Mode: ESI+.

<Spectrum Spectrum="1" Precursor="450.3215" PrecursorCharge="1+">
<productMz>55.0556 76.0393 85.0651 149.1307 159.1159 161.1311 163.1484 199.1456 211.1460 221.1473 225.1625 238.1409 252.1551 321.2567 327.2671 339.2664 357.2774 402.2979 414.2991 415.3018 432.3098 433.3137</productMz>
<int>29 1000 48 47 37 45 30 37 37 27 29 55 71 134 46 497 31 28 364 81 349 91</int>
<assignment>"" "C2H6NO2+" "C5H9O+" "" "" "C12H17+" "" "" "" "" "" "" "" "C24H33+ (loss of C2H11NO5)" "C23H35O+ (loss of C3H9NO4)" "C24H35O+ (loss of C2H9NO4)" "" "" "C26H40NO3+ (loss of 2 H2O)" "" "C26H42NO4+ (loss of H2O)" ""</assignment>
</Spectrum>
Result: Ion formula C26H44NO5+; adduct and structure open. Class: Steroids and steroid derivatives.

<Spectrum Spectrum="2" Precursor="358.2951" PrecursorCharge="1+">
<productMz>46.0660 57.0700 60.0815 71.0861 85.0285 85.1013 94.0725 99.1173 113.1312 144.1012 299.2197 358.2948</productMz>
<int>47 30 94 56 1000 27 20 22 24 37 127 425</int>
<assignment>"C2H8N+" "" "C3H10N+" "C5H11+" "C4H5O2+" "" "" "" "" "" "C17H31O4+ (loss of C3H9N)" "C20H40NO4+ precursor"</assignment>
</Spectrum>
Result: Level 3: CAR 13:0 | C20H39NO4 | [M+H]+. The spectrum gives chain length, not branching or attachment site.

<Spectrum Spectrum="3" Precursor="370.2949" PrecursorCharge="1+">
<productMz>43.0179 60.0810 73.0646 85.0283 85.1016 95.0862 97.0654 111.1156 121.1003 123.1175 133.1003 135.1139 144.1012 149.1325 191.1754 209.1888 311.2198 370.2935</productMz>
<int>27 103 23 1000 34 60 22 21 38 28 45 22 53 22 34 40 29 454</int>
<assignment>"" "C3H10N+" "" "C4H5O2+" "" "C7H11+" "" "" "" "" "C10H13+" "" "C7H14NO2+" "" "" "C14H25O+ (loss of C7H15NO3)" "" "C21H40NO4+ precursor"</assignment>
</Spectrum>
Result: CAR 14:1, C21H39NO4, [M+H]+; acylcarnitine by its class-specific fragments. The chain is known only by its carbons and double bonds.

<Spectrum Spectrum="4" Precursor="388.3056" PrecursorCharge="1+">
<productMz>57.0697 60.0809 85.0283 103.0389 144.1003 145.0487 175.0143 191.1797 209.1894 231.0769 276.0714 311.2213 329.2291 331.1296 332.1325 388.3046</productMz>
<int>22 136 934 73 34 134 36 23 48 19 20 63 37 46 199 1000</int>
<assignment>"" "C3H10N+" "C4H5O2+" "C4H7O3+" "" "C6H9O4+" "" "" "C14H25O+ (loss of C7H17NO4)" "" "" "C18H31O4+ (loss of C3H11NO)" "" "" "" "C21H42NO5+ precursor"</assignment>
</Spectrum>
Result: CAR 14:0;O, C21H41NO5, [M+H]+; acylcarnitine by its class-specific fragments. The places of the oxygens and of any double bond are not determined.

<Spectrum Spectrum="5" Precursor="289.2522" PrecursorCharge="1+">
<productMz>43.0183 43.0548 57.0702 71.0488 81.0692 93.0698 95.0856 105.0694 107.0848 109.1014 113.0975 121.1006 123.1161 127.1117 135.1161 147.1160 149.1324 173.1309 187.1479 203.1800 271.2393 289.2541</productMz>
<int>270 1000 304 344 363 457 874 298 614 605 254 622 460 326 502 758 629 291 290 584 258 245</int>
<assignment>"C2H3O+" "C3H7+" "C4H9+" "C4H7O+" "C6H9+" "C7H9+ (loss of C13H24O)" "C7H11+ (loss of C13H22O)" "C8H9+ (loss of C12H24O)" "C8H11+ (loss of C12H22O)" "C8H13+ (loss of C12H20O)" "" "C9H13+ (loss of C11H20O)" "C9H15+ (loss of C11H18O)" "C8H15O+ (loss of C12H18)" "C10H15+ (loss of C10H18O)" "C11H15+ (loss of C9H18O)" "C11H17+ (loss of C9H16O)" "" "C14H19+ (loss of C6H14O)" "C15H23+ (loss of C5H10O)" "" "C20H33O+ precursor"</assignment>
</Spectrum>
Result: Ion formula C20H33O+; adduct and structure open.

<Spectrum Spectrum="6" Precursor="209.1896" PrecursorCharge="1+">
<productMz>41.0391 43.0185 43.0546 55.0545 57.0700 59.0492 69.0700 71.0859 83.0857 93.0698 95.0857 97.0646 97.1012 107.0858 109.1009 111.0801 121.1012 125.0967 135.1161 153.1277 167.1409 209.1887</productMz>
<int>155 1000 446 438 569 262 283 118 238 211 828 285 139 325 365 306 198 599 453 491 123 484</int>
<assignment>"C3H5+ (loss of C11H20O)" "C2H3O+ (loss of C12H22)" "C3H7+ (loss of C11H18O)" "C4H7+ (loss of C10H18O)" "C4H9+ (loss of C10H16O)" "C3H7O+ (loss of C11H18)" "C5H9+ (loss of C9H16O)" "C5H11+ (loss of C9H14O)" "C6H11+ (loss of C8H14O)" "C7H9+ (loss of C7H16O)" "C7H11+ (loss of C7H14O)" "C6H9O+ (loss of C8H16)" "C7H13+ (loss of C7H12O)" "C8H11+ (loss of C6H14O)" "C8H13+ (loss of C6H12O)" "C7H11O+ (loss of C7H14)" "C9H13+ (loss of C5H12O)" "C8H13O+ (loss of C6H12)" "C10H15+ (loss of C4H10O)" "C10H17O+ (loss of C4H8)" "" "C14H25O+ precursor"</assignment>
</Spectrum>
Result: Ion formula C14H25O+; adduct and structure open.
Possible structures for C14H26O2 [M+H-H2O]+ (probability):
- 2,4,7,9-Tetramethyl-5-decyne-4,7-diol, CC(C)CC(C)(O)C#CC(C)(O)CC(C)C, p=0.22
- none of these, p=0.78

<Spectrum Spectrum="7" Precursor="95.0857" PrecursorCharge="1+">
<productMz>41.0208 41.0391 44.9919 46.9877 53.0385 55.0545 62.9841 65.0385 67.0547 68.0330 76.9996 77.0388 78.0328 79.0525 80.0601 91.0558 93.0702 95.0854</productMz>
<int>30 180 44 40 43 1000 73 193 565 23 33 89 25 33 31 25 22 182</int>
<assignment>"" "C3H5+ (loss of C4H6)" "" "" "C4H5+ (loss of C3H6)" "C4H7+ (loss of C3H4)" "" "C5H5+ (loss of C2H6)" "C5H7+ (loss of C2H4)" "" "" "" "" "" "" "" "" "C7H11+ precursor"</assignment>
</Spectrum>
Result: Ion formula C7H11+; adduct and structure open.

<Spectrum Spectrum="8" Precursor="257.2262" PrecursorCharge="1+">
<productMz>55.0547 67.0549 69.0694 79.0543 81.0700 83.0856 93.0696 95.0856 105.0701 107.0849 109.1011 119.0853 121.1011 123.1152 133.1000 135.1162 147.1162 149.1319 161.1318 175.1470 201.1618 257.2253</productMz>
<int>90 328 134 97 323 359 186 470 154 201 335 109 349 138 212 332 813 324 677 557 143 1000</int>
<assignment>"C4H7+" "C5H7+ (loss of C14H22)" "C5H9+ (loss of C14H20)" "C6H7+ (loss of C13H22)" "C6H9+ (loss of C13H20)" "C6H11+ (loss of C13H18)" "C7H9+ (loss of C12H20)" "C7H11+ (loss of C12H18)" "C8H9+ (loss of C11H20)" "C8H11+ (loss of C11H18)" "C8H13+ (loss of C11H16)" "C9H11+ (loss of C10H18)" "C9H13+ (loss of C10H16)" "" "C10H13+ (loss of C9H16)" "C10H15+ (loss of C9H14)" "C11H15+ (loss of C8H14)" "C11H17+ (loss of C8H12)" "C12H17+ (loss of C7H12)" "C13H19+ (loss of C6H10)" "" "C19H29+ precursor"</assignment>
</Spectrum>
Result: Ion formula C19H29+; adduct and structure open.
Possible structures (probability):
- Androstane-3,17-diol, CC12CCC3C(CCC4CC(O)CCC43C)C1CCC2O as [M+H-2H2O]+, p=0.17
- CC12CCCC1C1CC=C3CC(O)CCC3(C)C1CC2 as [M+H-H2O]+, p=0.09
- CC12CCCC=C1CCC1C2CCC2(C)C(O)CCC12 as [M+H-H2O]+, p=0.09
- none of these, p=0.65

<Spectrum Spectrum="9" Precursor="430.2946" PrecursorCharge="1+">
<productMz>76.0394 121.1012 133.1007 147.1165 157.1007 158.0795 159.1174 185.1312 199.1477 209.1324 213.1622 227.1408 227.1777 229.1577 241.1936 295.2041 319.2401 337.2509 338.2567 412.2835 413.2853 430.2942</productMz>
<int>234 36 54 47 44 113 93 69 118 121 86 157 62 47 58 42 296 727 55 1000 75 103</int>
<assignment>"C2H6NO2+" "C9H13+" "C10H13+" "C11H15+" "C12H13+" "" "C12H15+" "C14H17+" "C15H19+" "C16H17+" "C16H21+" "" "C17H23+" "C16H21O+" "C18H25+ (loss of C8H15NO4)" "" "C24H31+ (loss of C2H9NO4)" "C24H33O+ (loss of C2H7NO3)" "" "C26H38NO3+ (loss of H2O)" "" "C26H40NO4+ precursor"</assignment>
</Spectrum>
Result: [M+H-2H2O]+, C26H43NO6, CC(CCC(=O)NCC(=O)O)C1CCC2C3C(O)CC4CC(O)CCC4(C)C3CC(O)C12C, glycocholic acid [level 2] Stereochemistry is not determined. Class: Steroids and steroid derivatives.

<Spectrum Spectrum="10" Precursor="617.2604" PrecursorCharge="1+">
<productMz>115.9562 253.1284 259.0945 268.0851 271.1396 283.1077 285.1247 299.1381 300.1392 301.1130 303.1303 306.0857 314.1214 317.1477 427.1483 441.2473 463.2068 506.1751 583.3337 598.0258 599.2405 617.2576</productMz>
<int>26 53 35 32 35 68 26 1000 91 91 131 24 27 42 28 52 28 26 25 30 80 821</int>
<assignment>"" "" "" "" "" "C16H15N2O3+" "" "C17H19N2O3+" "" "C11H17N4O6+" "" "" "" "C17H21N2O4+" "" "" "" "" "" "" "" "C33H37N4O8+ precursor"</assignment>
</Spectrum>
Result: Ion C33H37N4O8+, likely [M+H]+ of C33H36N4O8; structure open. Class: Tetrapyrroles and derivatives.
Possible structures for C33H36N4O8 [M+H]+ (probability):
- C=CC1=C(C)C(=Cc2[nH]c(Cc3[nH]c(C=C4NC(=O)C(C)C4=CC(=O)O)c(C)c3CCC(=O)O)c(CCC(=O)O)c2C)NC1=O (in silico), p=0.06
- CC(=O)c1c(O)[nH]c(C=C2N=C(CC3=NC(=Cc4[nH]c(O)c(C(C)=O)c4C)C(C)=C3CCC(=O)O)C(CCC(=O)O)=C2C)c1C, p=0.05
- C=CC1=C(C)C(=O)NC1=Cc1[nH]c(Cc2[nH]c(C=C3NC(=O)C(CC(=O)O)=C3C)c(C)c2CCC(=O)O)c(CCC(=O)O)c1C (in silico), p=0.03
- none of these, p=0.86

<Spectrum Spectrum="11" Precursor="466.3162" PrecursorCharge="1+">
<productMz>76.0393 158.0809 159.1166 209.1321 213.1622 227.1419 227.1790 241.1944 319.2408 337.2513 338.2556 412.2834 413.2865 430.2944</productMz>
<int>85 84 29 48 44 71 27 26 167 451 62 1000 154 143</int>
<assignment>"C2H6NO2+" "C7H12NO3+ (*C(C)CCC(=O)NCC(=O)O)" "C12H15+" "C16H17+" "" "C16H19O+" "C17H23+" "C18H25+" "C24H31+ (loss of C2H13NO6)" "C24H33O+ (loss of C2H11NO5)" "" "C26H38NO3+ (loss of 3 H2O)" "" "C26H40NO4+ (loss of 2 H2O)"</assignment>
</Spectrum>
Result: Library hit: glycocholic acid; C26H43NO6; [M+H]+; CC(CCC(=O)NCC(=O)O)C1CCC2C3C(O)CC4CC(O)CCC4(C)C3CC(O)C12C. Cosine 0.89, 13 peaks.

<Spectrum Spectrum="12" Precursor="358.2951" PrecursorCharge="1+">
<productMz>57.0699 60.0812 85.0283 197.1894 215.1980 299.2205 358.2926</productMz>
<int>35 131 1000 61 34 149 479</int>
<assignment>"" "C3H10N+" "C4H5O2+" "C13H25O+ (loss of C7H15NO3)" "" "C17H31O4+ (loss of C3H9N)" "C20H40NO4+ precursor"</assignment>
</Spectrum>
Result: Lipid: CAR 13:0 (C20H39NO4, [M+H]+).

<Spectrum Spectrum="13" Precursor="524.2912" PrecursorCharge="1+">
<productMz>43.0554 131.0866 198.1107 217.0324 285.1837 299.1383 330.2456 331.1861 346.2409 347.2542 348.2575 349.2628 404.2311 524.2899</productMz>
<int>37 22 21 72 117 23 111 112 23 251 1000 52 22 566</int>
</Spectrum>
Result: No annotation.

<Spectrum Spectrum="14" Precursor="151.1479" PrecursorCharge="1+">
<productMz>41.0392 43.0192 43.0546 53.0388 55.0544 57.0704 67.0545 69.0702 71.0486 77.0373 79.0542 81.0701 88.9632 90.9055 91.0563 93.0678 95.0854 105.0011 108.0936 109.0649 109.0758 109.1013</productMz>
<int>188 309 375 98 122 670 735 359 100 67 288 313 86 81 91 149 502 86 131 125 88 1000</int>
<assignment>"C3H5+ (loss of C8H14)" "" "C3H7+ (loss of C8H12)" "C4H5+ (loss of C7H14)" "C4H7+ (loss of C7H12)" "C4H9+ (loss of C7H10)" "C5H7+ (loss of C6H12)" "C5H9+ (loss of C6H10)" "" "" "C6H7+ (loss of C5H12)" "C6H9+ (loss of C5H10)" "" "" "" "" "C7H11+ (loss of C4H8)" "" "" "" "" "C8H13+ (loss of C3H6)"</assignment>
</Spectrum>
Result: Ion formula C11H19+; adduct and structure open.

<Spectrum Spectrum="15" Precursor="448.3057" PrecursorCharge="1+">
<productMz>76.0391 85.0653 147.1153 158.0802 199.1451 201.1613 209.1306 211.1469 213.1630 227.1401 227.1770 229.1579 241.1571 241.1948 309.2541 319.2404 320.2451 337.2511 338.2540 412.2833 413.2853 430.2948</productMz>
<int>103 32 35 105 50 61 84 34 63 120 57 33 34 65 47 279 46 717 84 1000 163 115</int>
<assignment>"C2H6NO2+" "" "" "C7H12NO3+" "" "" "" "" "C16H21+" "" "" "" "" "C18H25+" "" "C24H31+ (loss of C2H11NO5)" "" "C24H33O+ (loss of C2H9NO4)" "" "C26H38NO3+ (loss of 2 H2O)" "" "C26H40NO4+ (loss of H2O)"</assignment>
</Spectrum>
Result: Ion formula C26H42NO5+; adduct and structure open. Class: Steroids and steroid derivatives.

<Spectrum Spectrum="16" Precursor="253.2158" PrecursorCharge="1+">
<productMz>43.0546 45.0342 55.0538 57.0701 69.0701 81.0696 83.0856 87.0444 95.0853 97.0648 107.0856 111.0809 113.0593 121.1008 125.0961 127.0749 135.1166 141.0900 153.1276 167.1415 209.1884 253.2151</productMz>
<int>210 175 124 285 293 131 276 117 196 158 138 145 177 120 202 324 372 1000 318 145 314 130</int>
<assignment>"C3H7+" "C2H5O+" "C4H7+ (loss of C12H22O2)" "C4H9+ (loss of C12H20O2)" "C5H9+ (loss of C11H20O2)" "C6H9+ (loss of C10H20O2)" "C6H11+ (loss of C10H18O2)" "C4H7O2+ (loss of C12H22)" "C7H11+ (loss of C9H18O2)" "C6H9O+ (loss of C10H20O)" "C8H11+ (loss of C8H18O2)" "C7H11O+ (loss of C9H18O)" "C6H9O2+ (loss of C10H20)" "C9H13+ (loss of C7H16O2)" "C8H13O+ (loss of C8H16O)" "C7H11O2+ (loss of C9H18)" "C10H15+ (loss of C6H14O2)" "C8H13O2+ (loss of C8H16)" "C10H17O+ (loss of C6H12O)" "" "" "C16H29O2+ precursor"</assignment>
</Spectrum>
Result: Ion formula C16H29O2+; adduct and structure open.

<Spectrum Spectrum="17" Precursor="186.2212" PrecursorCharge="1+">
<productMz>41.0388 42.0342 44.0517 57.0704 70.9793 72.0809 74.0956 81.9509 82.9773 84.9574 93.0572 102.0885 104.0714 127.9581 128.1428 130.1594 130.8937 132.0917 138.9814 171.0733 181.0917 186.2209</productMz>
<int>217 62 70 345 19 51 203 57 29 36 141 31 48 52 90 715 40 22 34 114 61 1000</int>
<assignment>"C3H5+ (loss of C9H23N)" "" "" "C4H9+ (loss of C8H19N)" "" "C4H10N+ (loss of C8H18)" "C4H12N+ (loss of C8H16)" "" "" "" "" "" "" "" "C8H18N+ (loss of C4H10)" "C8H20N+ (loss of C4H8)" "" "" "" "" "" "C12H28N+ precursor"</assignment>
</Spectrum>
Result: Ion formula C12H28N+; adduct and structure open.

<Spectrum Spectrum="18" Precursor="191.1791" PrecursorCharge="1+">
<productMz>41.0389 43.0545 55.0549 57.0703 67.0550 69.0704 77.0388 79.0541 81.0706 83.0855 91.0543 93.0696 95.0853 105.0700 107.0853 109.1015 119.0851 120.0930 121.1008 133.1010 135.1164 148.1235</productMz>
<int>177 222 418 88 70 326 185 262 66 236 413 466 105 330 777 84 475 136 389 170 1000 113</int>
<assignment>"C3H5+ (loss of C11H18)" "C3H7+ (loss of C11H16)" "C4H7+ (loss of C10H16)" "C4H9+ (loss of C10H14)" "C5H7+ (loss of C9H16)" "C5H9+ (loss of C9H14)" "C6H5+ (loss of C8H18)" "C6H7+ (loss of C8H16)" "C6H9+ (loss of C8H14)" "C6H11+ (loss of C8H12)" "C7H7+ (loss of C7H16)" "C7H9+ (loss of C7H14)" "C7H11+ (loss of C7H12)" "C8H9+ (loss of C6H14)" "C8H11+ (loss of C6H12)" "C8H13+ (loss of C6H10)" "C9H11+ (loss of C5H12)" "C9H12+•" "C9H13+ (loss of C5H10)" "C10H13+ (loss of C4H10)" "C10H15+ (loss of C4H8)" "C11H16+•"</assignment>
</Spectrum>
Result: Ion formula C14H23+; adduct and structure open.

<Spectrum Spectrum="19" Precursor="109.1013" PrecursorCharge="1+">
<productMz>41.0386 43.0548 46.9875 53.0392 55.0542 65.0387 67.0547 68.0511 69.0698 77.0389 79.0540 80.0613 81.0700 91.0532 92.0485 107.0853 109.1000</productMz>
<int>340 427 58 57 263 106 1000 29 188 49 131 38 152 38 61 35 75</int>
<assignment>"C3H5+ (loss of C5H8)" "C3H7+ (loss of C5H6)" "" "C4H5+ (loss of C4H8)" "C4H7+ (loss of C4H6)" "C5H5+ (loss of C3H8)" "C5H7+ (loss of C3H6)" "" "C5H9+ (loss of C3H4)" "" "C6H7+ (loss of C2H6)" "" "C6H9+ (loss of C2H4)" "" "" "" "C8H13+ precursor"</assignment>
</Spectrum>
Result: Ion formula C8H13+; adduct and structure open.

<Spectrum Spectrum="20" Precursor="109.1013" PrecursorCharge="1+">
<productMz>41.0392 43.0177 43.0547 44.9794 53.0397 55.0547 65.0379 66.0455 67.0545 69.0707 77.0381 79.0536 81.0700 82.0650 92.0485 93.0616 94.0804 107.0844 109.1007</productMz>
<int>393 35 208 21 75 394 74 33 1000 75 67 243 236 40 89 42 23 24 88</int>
<assignment>"C3H5+ (loss of C5H8)" "" "C3H7+ (loss of C5H6)" "" "" "C4H7+ (loss of C4H6)" "C5H5+ (loss of C3H8)" "" "C5H7+ (loss of C3H6)" "C5H9+ (loss of C3H4)" "" "C6H7+ (loss of C2H6)" "C6H9+ (loss of C2H4)" "" "" "" "" "" "C8H13+ precursor"</assignment>
</Spectrum>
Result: Ion formula C8H13+; adduct and structure open.

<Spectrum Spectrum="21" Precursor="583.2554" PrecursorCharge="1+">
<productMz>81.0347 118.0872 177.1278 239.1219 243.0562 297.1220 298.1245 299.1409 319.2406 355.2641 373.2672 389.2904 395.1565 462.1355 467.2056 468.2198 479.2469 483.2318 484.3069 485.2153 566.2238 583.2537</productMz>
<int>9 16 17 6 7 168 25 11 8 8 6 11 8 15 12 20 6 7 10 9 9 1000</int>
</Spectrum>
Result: No annotation.

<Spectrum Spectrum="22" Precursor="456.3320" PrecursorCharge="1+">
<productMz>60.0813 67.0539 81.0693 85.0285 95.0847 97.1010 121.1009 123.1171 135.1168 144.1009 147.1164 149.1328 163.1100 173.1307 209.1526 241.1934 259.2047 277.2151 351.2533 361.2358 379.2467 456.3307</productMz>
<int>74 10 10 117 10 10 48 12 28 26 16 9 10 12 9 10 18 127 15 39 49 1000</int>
<assignment>"C3H10N+" "C5H7+" "C6H9+" "C4H5O2+" "C7H11+" "C7H13+" "C9H13+" "C9H15+" "C10H15+" "C7H14NO2+" "C11H15+" "C11H17+" "" "" "C13H21O2+" "C18H25+" "" "C18H29O2+ (loss of C7H17NO4)" "C21H35O4+ (loss of C4H11NO2)" "C22H33O4+ (loss of C3H13NO2)" "C22H35O5+ (loss of C3H11NO)" "C25H46NO6+ precursor"</assignment>
</Spectrum>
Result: Fragments are those of a acylcarnitine. Mass fits CAR 18:2;O2, C25H45NO6, as [M+H]+.

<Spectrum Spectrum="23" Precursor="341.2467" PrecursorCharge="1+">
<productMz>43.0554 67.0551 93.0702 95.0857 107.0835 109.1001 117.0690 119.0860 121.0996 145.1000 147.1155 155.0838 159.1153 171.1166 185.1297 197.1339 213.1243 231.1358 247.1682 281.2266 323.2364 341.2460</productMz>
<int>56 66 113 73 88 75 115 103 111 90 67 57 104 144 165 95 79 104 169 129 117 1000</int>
<assignment>"" "C5H7+" "C7H9+" "C7H11+" "" "C8H13+" "C9H9+" "C9H11+" "" "C11H13+ (loss of C12H20O2)" "C11H15+ (loss of C12H18O2)" "" "" "C13H15+ (loss of C10H18O2)" "" "" "" "" "C16H23O2+ (loss of C7H10)" "C21H29+ (loss of C2H4O2)" "C23H31O+ (loss of H2O)" "C23H33O2+ precursor"</assignment>
</Spectrum>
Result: Ion formula C23H33O2+; adduct and structure open.

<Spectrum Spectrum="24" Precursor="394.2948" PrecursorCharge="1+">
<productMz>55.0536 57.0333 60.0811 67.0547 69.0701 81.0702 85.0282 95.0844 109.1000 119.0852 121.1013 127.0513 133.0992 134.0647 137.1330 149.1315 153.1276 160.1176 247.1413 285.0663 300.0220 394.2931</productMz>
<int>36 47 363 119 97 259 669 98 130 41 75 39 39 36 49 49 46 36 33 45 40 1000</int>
<assignment>"C4H7+" "C3H5O+" "C3H10N+" "C5H7+" "C5H9+" "C6H9+" "C4H5O2+" "C7H11+" "C8H13+" "C9H11+" "C9H13+" "" "" "" "C10H17+" "C11H17+" "C10H17O+" "" "" "" "" "C23H40NO4+ precursor"</assignment>
</Spectrum>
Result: Ion formula C23H40NO4+; adduct and structure open. Class: Fatty Acyls.

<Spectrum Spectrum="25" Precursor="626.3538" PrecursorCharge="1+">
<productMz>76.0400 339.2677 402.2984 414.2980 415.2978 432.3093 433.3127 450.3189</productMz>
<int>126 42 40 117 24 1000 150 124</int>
<assignment>"C2H6NO2+" "C24H35O+" "" "C26H40NO3+" "" "C26H42NO4+ (loss of C6H10O7)" "" "C26H44NO5+ (loss of C6H8O6)"</assignment>
</Spectrum>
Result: Ion C32H52NO11+, likely [M+H]+ of C32H51NO11; structure open. Class: Steroids and steroid derivatives.
Possible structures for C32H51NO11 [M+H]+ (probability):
- Glycochenodeoxycholic acid 3-glucuronide, CC(CCC(=O)NCC(=O)O)C1CCC2C3C(O)CC4CC(OC5OC(C(=O)O)C(O)C(O)C5O)CCC4(C)C3CCC12C, p=0.24
- CC(CCC(=O)NCC(=O)O)C1CCC2C3CCC4CC(OC5OC(C(=O)O)C(O)C(O)C5O)CCC4(C)C3CC(O)C12C (in silico), p=0.04
- none of these, p=0.72

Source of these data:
Species: Homo sapiens
MS platform: 6545 Q-TOF LC/MS
Project: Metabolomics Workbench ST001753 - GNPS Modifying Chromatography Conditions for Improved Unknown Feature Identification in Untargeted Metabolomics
